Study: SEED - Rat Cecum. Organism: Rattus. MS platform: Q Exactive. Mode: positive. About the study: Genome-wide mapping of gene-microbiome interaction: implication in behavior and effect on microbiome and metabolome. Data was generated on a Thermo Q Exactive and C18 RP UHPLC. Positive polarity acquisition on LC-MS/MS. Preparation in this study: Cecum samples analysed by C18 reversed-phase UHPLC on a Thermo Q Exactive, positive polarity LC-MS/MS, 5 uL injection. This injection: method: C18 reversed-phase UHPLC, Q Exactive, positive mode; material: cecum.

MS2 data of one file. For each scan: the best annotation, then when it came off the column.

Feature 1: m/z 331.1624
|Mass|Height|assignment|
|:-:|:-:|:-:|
|93.070|3|C7H9+|
|105.035|3||
|107.085|4|C8H11+|
|137.060|3|C8H9O2+ (C8H15N2NaO2 lost)|
|157.101|3|C12H13+ (C4H11N2NaO4 lost)|
|173.131|3||
|206.079|30|C9H13NNaO3+ (C7H11NO lost)|
|313.216|5||
|331.162|100|precursor|
Ion formula C16H24N2NaO4+; adduct and structure open. (p = 0.91). RT = 3.3 min

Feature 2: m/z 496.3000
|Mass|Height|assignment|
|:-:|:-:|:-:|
|60.081|3||
|86.096|15|C5H12N+|
|104.107|16|C5H14NO+|
|124.839|3||
|125.000|3||
|130.153|2||
|184.073|100|C5H15NO4P+|
|245.892|2||
|478.297|3||
[M+H]+ of PC 15:0, C23H46NO8P. (p = 0.95). RT = 3.8 min

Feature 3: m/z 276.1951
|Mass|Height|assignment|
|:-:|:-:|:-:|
|55.055|8|C4H7+|
|66.963|1||
|83.049|2||
|87.096|1||
|101.059|7|C5H9O2+ (C12H17N lost)|
|151.934|1||
|176.143|48|C12H18N+ (C5H8O2 lost)|
|276.195|100|precursor|
Ion formula C17H26NO2+; adduct and structure open. (p = 0.99). RT = 3.6 min

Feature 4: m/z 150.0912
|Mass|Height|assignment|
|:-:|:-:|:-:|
|79.054|4|C6H7+ (C3H5NO lost)|
|80.050|6|C5H6N+ (C4H6O lost)|
|83.049|1|C5H7O+ (C4H5N lost)|
|94.065|2|C6H8N+ (C3H4O lost)|
|105.069|1|C8H9+ (CH3NO lost)|
|106.065|31|C7H8N+ (C2H4O lost)|
|107.085|2|C8H11+ (HNCO lost)|
|122.096|13|C8H12N+ (CO lost)|
|132.081|2|C9H10N+ (H2O lost)|
|150.091|100|precursor|
Ion formula C9H12NO+; adduct and structure open. (p = 1.00). RT = 3.2 min

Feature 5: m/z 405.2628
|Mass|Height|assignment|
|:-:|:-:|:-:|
|95.086|14|C7H11+|
|157.101|14|C12H13+|
|209.132|31|C16H17+ (C8H20O5 lost)|
|227.143|15|C16H19O+ (C8H18O4 lost)|
|315.209|24||
|333.220|91||
|351.232|100|C24H31O2+ (3 H2O lost)|
|369.242|94|C24H33O3+ (2 H2O lost)|
|387.252|88||
|405.269|51||
C24H36O5, [M+H]+: 3a-7,12-diketo-cholanic-acid or an isomer (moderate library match). C1C(O)CCC2(C)C1CC(=O)C1C2CC(=O)C2(C)C(C(C)CCC(=O)O)CCC12. RT = 4.0 min

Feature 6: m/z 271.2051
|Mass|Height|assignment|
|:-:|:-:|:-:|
|131.085|10|C10H11+ (C9H16O lost)|
|145.101|10|C11H13+ (C8H14O lost)|
|147.081|8|C10H11O+ (C9H16 lost)|
|161.096|37|C11H13O+ (C8H14 lost)|
|161.132|10|C12H17+ (C7H10O lost)|
|185.132|11|C14H17+ (C5H10O lost)|
|197.132|15|C15H17+ (C4H10O lost)|
|211.148|10|C16H19+ (C3H8O lost)|
|253.194|32|C19H25+ (H2O lost)|
|271.205|100|precursor|
Ion formula C19H27O+; adduct and structure open. Class: Steroids and steroid derivatives. (p = 1.00). RT = 3.5 min.
Ranked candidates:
- 0.34 Dehydroepiandrosterone, CC12CCC3C(CC=C4CC(O)CCC43C)C1CCC2=O as [M+H-H2O]+
- 0.13 CC12C(=O)CCC1C1CCC3CCCCC3(C)C1CC2=O as [M+H-H2O]+
- 0.08 CC12CCC3C(=CC=C4CCCCC43C)C1CCC2=O as [M+H]+
- 0.08 CC12CCC3C(CCC4CCCCC43C)C1CC(=O)C2=O as [M+H-H2O]+
- 0.37 something else

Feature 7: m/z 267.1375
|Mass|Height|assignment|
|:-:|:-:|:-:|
|107.049|100|C7H7O+ (C11H12O lost)|
|121.065|9|C8H9O+ (C10H10O lost)|
|133.065|28|C9H9O+ (C9H10O lost)|
|147.080|15|C10H11O+ (C8H8O lost)|
|159.081|11|C11H11O+ (C7H8O lost)|
|161.097|3||
|173.096|5|C12H13O+ (C6H6O lost)|
|222.113|5||
|253.118|3||
|267.136|23|precursor|
Ion formula C18H19O2+; adduct and structure open. (p = 1.00). RT = 3.7 min

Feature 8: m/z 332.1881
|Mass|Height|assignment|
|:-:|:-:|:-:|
|81.070|30|C6H9+|
|95.085|38|C7H11+|
|173.132|67|C13H17+ (C3H13NO4S lost)|
|191.143|41|C13H19O+ (C3H11NO3S lost)|
|201.127|49|C14H17O+ (C2H13NO3S lost)|
|209.153|30|C13H21O2+ (C3H9NO2S lost)|
|219.138|100|C14H19O2+ (C2H11NO2S lost)|
|237.148|60|C14H21O3+ (C2H9NOS lost)|
|255.159|71|C14H23O4+ (C2H7NS lost)|
|315.162|29|C16H27O4S+ (NH3 lost)|
Ion formula C16H30NO4S+; adduct and structure open. (p = 0.90). RT = 3.8 min

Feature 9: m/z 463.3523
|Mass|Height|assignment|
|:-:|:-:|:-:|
|70.065|3||
|112.076|34|C6H10NO+|
|119.085|4||
|293.281|4||
|446.326|100|C27H44NO4+ (NH3 lost)|
|447.328|20||
|463.353|78|precursor|
Best ion formula, uncertain: C27H47N2O4+. (p = 0.82). RT = 3.7 min

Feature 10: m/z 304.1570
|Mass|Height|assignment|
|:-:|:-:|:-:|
|121.101|15|C9H13+ (C5H13NO4S lost)|
|124.076|18||
|145.101|33|C11H13+ (C3H13NO4S lost)|
|163.112|26|C11H15O+ (C3H11NO3S lost)|
|173.096|9|C12H13O+ (C2H13NO3S lost)|
|180.102|100|C10H14NO2+ (C4H12O2S lost)|
|191.106|40|C12H15O2+ (C2H11NO2S lost)|
|209.117|44|C12H17O3+ (C2H9NOS lost)|
|227.128|24|C12H19O4+ (C2H7NS lost)|
|287.131|24|C14H23O4S+ (NH3 lost)|
Ion formula C14H26NO4S+; adduct and structure open. (p = 0.94). RT = 3.2 min

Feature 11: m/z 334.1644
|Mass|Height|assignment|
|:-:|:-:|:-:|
|107.049|36|C7H7O+|
|133.065|57|C9H9O+|
|161.060|5|C10H9O2+ (C8H15NO3 lost)|
|187.075|19|C12H11O2+ (C6H13NO3 lost)|
|205.086|15|C12H13O3+ (C6H11NO2 lost)|
|234.149|13|C14H20NO2+ (C4H4O3 lost)|
|263.107|24|C18H15O2+ (H9NO3 lost)|
|271.170|6||
|281.117|100|C18H17O3+ (2 H2O + NH3 lost)|
|282.119|13||
Ion formula C18H24NO5+; adduct and structure open. (p = 1.00). RT = 3.3 min

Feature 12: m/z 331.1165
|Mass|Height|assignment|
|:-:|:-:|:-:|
|105.069|8|C8H9+|
|147.115|7||
|239.999|7||
|253.085|12|C16H13O3+ (C2H6O3 lost)|
|267.101|36|C17H15O3+ (CH2O2 + H2O lost)|
|271.094|8||
|295.096|100|C18H15O4+ (2 H2O lost)|
Likely formula C18H18O6 ([M+H]+, ion C18H19O6+). (p = 0.94). RT = 3.4 min.
Ranked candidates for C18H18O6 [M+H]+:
- 0.43 O=C(O)CCc1ccc(O)c(-c2cc(CCC(=O)O)ccc2O)c1
- 0.12 Deoxyfrenolicin, CCCC1OC(CC(=O)O)CC2=C1C(=O)c1c(O)cccc1C2=O
- 0.10 CC(=CC(=O)O)c1cc(C(C)=CC(=O)O)cc(C(C)=CC(=O)O)c1
- 0.03 lucidumone, CC(=O)C12CCC3C(COC34c3c(O)ccc(O)c3C(=O)C14)C2O
- 0.32 something else

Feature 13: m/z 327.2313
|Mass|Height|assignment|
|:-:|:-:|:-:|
|121.101|14|C9H13+|
|145.102|14|C11H13+ (C11H18O2 lost)|
|147.117|14|C11H15+ (C11H16O2 lost)|
|159.117|26|C12H15+ (C10H16O2 lost)|
|171.117|12|C13H15+ (C9H16O2 lost)|
|173.133|12|C13H17+ (C9H14O2 lost)|
|202.083|17||
|253.195|51|C19H25+ (C3H6O2 lost)|
|309.220|14|C22H29O+ (H2O lost)|
|327.232|100|precursor|
Ion formula C22H31O2+; adduct and structure open. (p = 1.00). RT = 3.6 min

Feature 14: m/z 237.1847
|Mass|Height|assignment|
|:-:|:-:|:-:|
|67.055|19|C5H7+ (C10H18O2 lost)|
|81.070|30|C6H9+ (C9H16O2 lost)|
|95.085|100|C7H11+ (C8H14O2 lost)|
|107.085|22|C8H11+ (C7H14O2 lost)|
|109.101|77|C8H13+ (C7H12O2 lost)|
|121.101|51|C9H13+ (C6H12O2 lost)|
|123.117|33|C9H15+ (C6H10O2 lost)|
|137.132|22|C10H17+ (C5H8O2 lost)|
|177.163|30|C13H21+ (C2H4O2 lost)|
|237.185|56|precursor|
Ion formula C15H25O2+; adduct and structure open. (p = 1.00). RT = 3.5 min

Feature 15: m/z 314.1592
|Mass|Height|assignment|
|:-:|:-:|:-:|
|55.055|15|C4H7+|
|83.086|33|C6H11+|
|126.091|100|C7H12NO+ (C8H12O5 lost)|
|196.133|7|C11H18NO2+ (C4H6O4 lost)|
|208.133|3||
|236.128|16|C13H18NO3+ (C2H6O3 lost)|
|250.143|6|C14H20NO3+ (CH2O2 + H2O lost)|
|278.138|11|C15H20NO4+ (2 H2O lost)|
|296.149|10|C15H22NO5+ (H2O lost)|
|314.159|8|precursor|
Ion formula C15H24NO6+; adduct and structure open. (p = 0.97). RT = 3.3 min

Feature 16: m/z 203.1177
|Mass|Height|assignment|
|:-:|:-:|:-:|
|55.055|3||
|61.011|2||
|83.086|3||
|97.101|10||
|123.080|2||
|125.096|5|C8H13O+ (C4H2N2 lost)|
|144.081|100|C10H10N+ (C2H5NO lost)|
|145.084|5||
|186.091|11|C12H12NO+ (NH3 lost)|
Likely formula C12H14N2O ([M+H]+, ion C12H15N2O+). Class: Indoles and derivatives. (p = 0.95). RT = 3.3 min.
Ranked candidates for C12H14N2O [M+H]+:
- 0.19 N-Acetyltryptamine, CC(=O)NCCc1c[nH]c2ccccc12
- 0.81 something else

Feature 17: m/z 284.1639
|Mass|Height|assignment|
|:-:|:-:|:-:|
|107.049|51|C7H7O+ (C11H15NO lost)|
|108.052|13||
|145.065|13|C10H9O+ (C8H13NO lost)|
|184.112|50|C13H14N+ (C5H8O2 lost)|
|221.095|23|C16H13O+ (C2H9NO lost)|
|225.091|61|C15H13O2+ (C3H9N lost)|
|249.091|29||
|266.186|11||
|267.101|51||
|284.164|100|precursor|
Ion formula C18H22NO2+; adduct and structure open. (p = 0.98). RT = 3.3 min

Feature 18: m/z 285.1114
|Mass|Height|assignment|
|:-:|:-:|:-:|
|107.049|14|C7H7O+ (C10H10O3 lost)|
|131.049|12|C9H7O+ (C8H10O3 lost)|
|173.060|4||
|207.080|22|C15H11O+ (C2H6O3 lost)|
|225.091|100|C15H13O2+ (C2H4O2 lost)|
|226.094|5||
|239.104|4||
|249.091|7|C17H13O2+ (2 H2O lost)|
|267.101|17|C17H15O3+ (H2O lost)|
|285.115|4||
Likely formula C17H16O4 ([M+H]+, ion C17H17O4+). (p = 0.94). RT = 3.3 min

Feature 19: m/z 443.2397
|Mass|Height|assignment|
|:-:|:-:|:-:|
|88.920|2||
|121.102|2|C9H13+|
|136.889|2||
|177.054|2|C10H9O3+|
|223.187|2||
|403.243|7||
|425.229|28|C24H34NaO5+ (H2O lost)|
|426.234|4||
|443.239|100|precursor|
Likely formula C24H36O6 ([M+Na]+, ion C24H36NaO6+). (p = 0.95). RT = 4.0 min

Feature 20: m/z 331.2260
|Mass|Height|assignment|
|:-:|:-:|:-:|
|81.070|18|C6H9+|
|109.101|15|C8H13+|
|135.117|32|C10H15+ (C11H16O3 lost)|
|147.117|30|C11H15+ (C10H16O3 lost)|
|159.117|15|C12H15+ (C9H16O3 lost)|
|161.132|52|C12H17+ (C9H14O3 lost)|
|175.148|30|C13H19+ (C8H12O3 lost)|
|232.112|17||
|313.214|27|C21H29O2+ (H2O lost)|
|331.226|100|precursor|
Ion formula C21H31O3+; adduct and structure open. Class: Steroids and steroid derivatives. (p = 0.99). RT = 4.0 min

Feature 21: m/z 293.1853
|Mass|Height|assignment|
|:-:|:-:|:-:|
|81.070|4||
|83.086|4|C6H11+|
|108.081|32|C7H10N+ (C9H15NO3 lost)|
|126.091|6|C7H12NO+ (C9H13NO2 lost)|
|150.091|15|C9H12NO+ (C7H13NO2 lost)|
|168.102|100|C9H14NO2+ (C7H11NO lost)|
|169.105|5||
|275.175|4|C16H23N2O2+ (H2O lost)|
|275.200|4||
|293.184|5|precursor|
Ion formula C16H25N2O3+; adduct and structure open. (p = 0.98). RT = 3.7 min

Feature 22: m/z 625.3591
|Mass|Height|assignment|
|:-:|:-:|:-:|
|231.112|10|C13H15N2O2+|
|285.161|17|C17H21N2O2+|
|301.154|44|C17H21N2O3+|
|329.151|12|C18H21N2O4+|
|343.164|38|C19H23N2O4+|
|344.172|99|C19H24N2O4+•|
|468.248|100|C26H34N3O5+ (C8H15NO2 lost)|
|469.257|13|C28H37O6+ (C6H12N4O lost)|
|593.334|29|C33H45N4O6+ (CH4O lost)|
|594.333|10||
Likely formula C34H48N4O7 ([M+H]+, ion C34H49N4O7+). (p = 0.98). RT = 3.8 min

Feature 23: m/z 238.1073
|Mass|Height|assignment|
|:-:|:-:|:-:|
|55.055|21|C4H7+ (C8H9NO4 lost)|
|81.070|4||
|83.049|4|C5H7O+ (C7H9NO3 lost)|
|101.060|23|C5H9O2+ (C7H7NO2 lost)|
|109.101|4|C8H13+ (C4H3NO4 lost)|
|124.039|39|C6H6NO2+ (C6H10O2 lost)|
|138.055|100|C7H8NO2+ (C5H8O2 lost)|
|146.060|12|C9H8NO+ (C3H8O3 lost)|
|152.071|13|C8H10NO2+ (C4H6O2 lost)|
|238.108|25|precursor|
Ion formula C12H16NO4+; adduct and structure open. (p = 0.99). RT = 3.3 min

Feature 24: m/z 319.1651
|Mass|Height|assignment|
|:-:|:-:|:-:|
|124.076|3||
|138.091|4||
|148.075|79|C9H10NO+ (C8H13NO3 lost)|
|166.086|100|C9H12NO2+ (C8H11NO2 lost)|
|176.071|3||
|177.127|3||
|194.081|47|C10H12NO3+ (C7H11NO lost)|
|231.149|4||
|273.159|24|C16H21N2O2+ (CH2O2 lost)|
|301.153|11|C17H21N2O3+ (H2O lost)|
Likely formula C17H22N2O4 ([M+H]+, ion C17H23N2O4+). (p = 0.95). RT = 3.5 min

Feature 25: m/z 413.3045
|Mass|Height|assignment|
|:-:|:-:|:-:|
|81.070|40|C6H9+|
|109.101|49|C8H13+|
|145.101|15|C11H13+|
|157.101|16|C12H13+|
|223.148|13|C17H19+ (C10H22O3 lost)|
|251.179|40|C19H23+ (C8H18O3 lost)|
|269.190|13|C19H25O+ (C8H16O2 lost)|
|377.283|45|C27H37O+ (2 H2O lost)|
|395.293|76|C27H39O2+ (H2O lost)|
|413.304|100|precursor|
Ion formula C27H41O3+; adduct and structure open. Class: Steroids and steroid derivatives. (p = 1.00). RT = 3.4 min

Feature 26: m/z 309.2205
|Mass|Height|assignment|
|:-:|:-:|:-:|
|95.085|8|C7H11+|
|126.091|8||
|159.117|7|C12H15+ (C10H14O lost)|
|185.132|14|C14H17+ (C8H12O lost)|
|251.179|25|C19H23+ (C3H6O lost)|
|253.194|7|C19H25+ (C3H4O lost)|
|263.080|29||
|281.226|15|C21H29+ (CO lost)|
|291.210|32|C22H27+ (H2O lost)|
|309.221|100|precursor|
Ion formula C22H29O+; adduct and structure open. (p = 0.97). RT = 4.0 min

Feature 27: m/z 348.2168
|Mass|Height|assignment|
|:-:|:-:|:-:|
|55.055|9|C4H7+|
|81.070|1||
|83.049|4|C5H7O+|
|101.060|12|C5H9O2+|
|118.065|2|C8H8N+|
|202.158|3|C14H20N+ (C6H10O4 lost)|
|230.154|37|C15H20NO+ (C5H10O3 lost)|
|231.157|3||
|248.165|12|C15H22NO2+ (C5H8O2 lost)|
|348.217|100|precursor|
Best ion formula, uncertain: C20H30NO4+. (p = 0.89). RT = 3.5 min

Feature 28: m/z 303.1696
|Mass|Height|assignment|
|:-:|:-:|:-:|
|55.055|13|C4H7+|
|83.086|34|C6H11+|
|108.081|34|C7H10N+ (C10H13NO3 lost)|
|126.091|52|C7H12NO+ (C10H11NO2 lost)|
|136.076|29|C8H10NO+ (C9H13NO2 lost)|
|150.091|100|C9H12NO+ (C8H11NO2 lost)|
|178.086|53|C10H12NO2+ (C7H11NO lost)|
|233.164|7|C14H21N2O+ (C3H2O2 lost)|
|275.175|20|C16H23N2O2+ (CO lost)|
|303.170|7|precursor|
Ion formula C17H23N2O3+; adduct and structure open. (p = 0.99). RT = 3.7 min

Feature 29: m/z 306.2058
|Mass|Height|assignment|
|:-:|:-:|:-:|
|55.055|2|C4H7+|
|77.098|3||
|84.081|2|C5H10N+|
|101.060|11|C5H9O2+|
|122.061|2|C7H8NO+ (C11H20O2 lost)|
|180.102|8|C10H14NO2+ (C8H14O lost)|
|206.154|32|C13H20NO+ (C5H8O2 lost)|
|220.133|3|C13H18NO2+ (C5H10O lost)|
|222.113|4|C12H16NO3+ (C6H12 lost)|
|306.206|100|precursor|
Ion formula C18H28NO3+; adduct and structure open. (p = 0.97). RT = 3.0 min
